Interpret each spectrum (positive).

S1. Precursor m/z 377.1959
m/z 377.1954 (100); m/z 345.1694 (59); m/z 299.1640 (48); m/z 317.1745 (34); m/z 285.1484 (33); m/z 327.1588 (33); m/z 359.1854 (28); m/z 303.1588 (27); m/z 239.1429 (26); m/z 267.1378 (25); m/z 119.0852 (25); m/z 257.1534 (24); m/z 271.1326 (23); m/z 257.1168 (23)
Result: Ion C21H29O6+, likely [M+H]+ of C21H28O6; structure open. (p = 0.86). RT 9.1 min.
Fragment ions: m/z 119.0852 C9H11+ | m/z 239.1429 C17H19O+ (C4H10O5 lost) | m/z 257.1168 C16H17O3+ (C5H12O3 lost) | m/z 257.1534 C17H21O2+ (C4H8O4 lost) | m/z 267.1378 C18H19O2+ (C3H10O4 lost) | m/z 271.1326 C17H19O3+ (C4H10O3 lost) | m/z 285.1484 C18H21O3+ (C3H8O3 lost) | m/z 299.1640 C19H23O3+ (C2H6O3 lost) | m/z 303.1588 C18H23O4+ (C3H6O2 lost) | m/z 317.1745 C19H25O4+ (C2H4O2 lost) | m/z 327.1588 C20H23O4+ (CH6O2 lost) | m/z 345.1694 C20H25O5+ (CH4O lost) | m/z 359.1854 C21H27O5+ (H2O lost) | m/z 377.1954 precursor

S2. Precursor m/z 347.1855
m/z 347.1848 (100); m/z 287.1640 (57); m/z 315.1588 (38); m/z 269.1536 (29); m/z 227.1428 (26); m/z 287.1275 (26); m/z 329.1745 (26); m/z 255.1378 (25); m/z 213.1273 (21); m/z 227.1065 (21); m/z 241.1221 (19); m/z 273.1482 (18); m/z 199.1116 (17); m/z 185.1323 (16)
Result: Composition C20H27O5+; not identified further. (p = 1.00). RT 9.1 min.
Fragment ions: m/z 185.1323 C14H17+ (C6H10O5 lost) | m/z 199.1116 C14H15O+ (C6H12O4 lost) | m/z 213.1273 C15H17O+ (C5H10O4 lost) | m/z 227.1065 C15H15O2+ (C5H12O3 lost) | m/z 227.1428 C16H19O+ (C4H8O4 lost) | m/z 241.1221 C16H17O2+ (C4H10O3 lost) | m/z 255.1378 C17H19O2+ (C3H8O3 lost) | m/z 269.1536 C18H21O2+ (C2H6O3 lost) | m/z 273.1482 C17H21O3+ (C3H6O2 lost) | m/z 287.1275 C17H19O4+ (C3H8O lost) | m/z 287.1640 C18H23O3+ (C2H4O2 lost) | m/z 315.1588 C19H23O4+ (CH4O lost) | m/z 329.1745 C20H25O4+ (H2O lost) | m/z 347.1848 precursor

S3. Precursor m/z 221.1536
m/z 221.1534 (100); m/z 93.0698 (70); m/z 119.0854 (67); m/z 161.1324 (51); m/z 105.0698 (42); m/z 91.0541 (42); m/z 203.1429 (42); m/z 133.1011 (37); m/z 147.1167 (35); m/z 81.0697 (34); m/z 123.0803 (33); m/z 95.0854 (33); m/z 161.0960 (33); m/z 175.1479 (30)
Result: Composition C14H21O2+; not identified further. (p = 1.00). RT 9.1 min.
Fragment ions: m/z 81.0697 C6H9+ (C8H12O2 lost) | m/z 91.0541 C7H7+ (C7H14O2 lost) | m/z 93.0698 C7H9+ (C7H12O2 lost) | m/z 95.0854 C7H11+ (C7H10O2 lost) | m/z 105.0698 C8H9+ (C6H12O2 lost) | m/z 119.0854 C9H11+ (C5H10O2 lost) | m/z 123.0803 C8H11O+ (C6H10O lost) | m/z 133.1011 C10H13+ (C4H8O2 lost) | m/z 147.1167 C11H15+ (C3H6O2 lost) | m/z 161.0960 C11H13O+ (C3H8O lost) | m/z 161.1324 C12H17+ (C2H4O2 lost) | m/z 175.1479 C13H19+ (CH2O2 lost) | m/z 203.1429 C14H19O+ (H2O lost) | m/z 221.1534 precursor

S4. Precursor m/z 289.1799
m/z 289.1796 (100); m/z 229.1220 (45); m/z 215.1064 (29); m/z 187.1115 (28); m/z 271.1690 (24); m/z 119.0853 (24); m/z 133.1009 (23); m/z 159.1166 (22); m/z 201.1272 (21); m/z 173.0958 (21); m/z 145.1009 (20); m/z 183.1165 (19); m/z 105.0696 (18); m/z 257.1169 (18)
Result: Composition C18H25O3+; not identified further. (p = 0.99). RT 9.1 min.
Fragment ions: m/z 105.0696 C8H9+ (C10H16O3 lost) | m/z 119.0853 C9H11+ (C9H14O3 lost) | m/z 133.1009 C10H13+ (C8H12O3 lost) | m/z 145.1009 C11H13+ (C7H12O3 lost) | m/z 159.1166 C12H15+ (C6H10O3 lost) | m/z 173.0958 C12H13O+ (C6H12O2 lost) | m/z 183.1165 C14H15+ (C4H10O3 lost) | m/z 187.1115 C13H15O+ (C5H10O2 lost) | m/z 201.1272 C14H17O+ (C4H8O2 lost) | m/z 215.1064 C14H15O2+ (C4H10O lost) | m/z 229.1220 C15H17O2+ (C3H8O lost) | m/z 271.1690 C18H23O2+ (H2O lost) | m/z 289.1796 precursor

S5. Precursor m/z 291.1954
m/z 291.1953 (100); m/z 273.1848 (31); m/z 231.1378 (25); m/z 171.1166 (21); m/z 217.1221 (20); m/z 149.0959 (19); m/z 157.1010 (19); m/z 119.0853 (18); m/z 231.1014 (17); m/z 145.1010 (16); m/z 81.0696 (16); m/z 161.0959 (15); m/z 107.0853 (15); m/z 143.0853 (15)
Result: Composition C18H27O3+; not identified further. (p = 1.00). RT 9.1 min.
Fragment ions: m/z 81.0696 C6H9+ | m/z 107.0853 C8H11+ (C10H16O3 lost) | m/z 119.0853 C9H11+ (C9H16O3 lost) | m/z 143.0853 C11H11+ (C7H16O3 lost) | m/z 145.1010 C11H13+ (C7H14O3 lost) | m/z 149.0959 C10H13O+ (C8H14O2 lost) | m/z 157.1010 C12H13+ (C6H14O3 lost) | m/z 161.0959 C11H13O+ (C7H14O2 lost) | m/z 171.1166 C13H15+ (C5H12O3 lost) | m/z 217.1221 C14H17O2+ (C4H10O lost) | m/z 231.1378 C15H19O2+ (C3H8O lost) | m/z 273.1848 C18H25O2+ (H2O lost) | m/z 291.1953 precursor

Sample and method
Instrument: Orbitrap Fusion Lumos
Material: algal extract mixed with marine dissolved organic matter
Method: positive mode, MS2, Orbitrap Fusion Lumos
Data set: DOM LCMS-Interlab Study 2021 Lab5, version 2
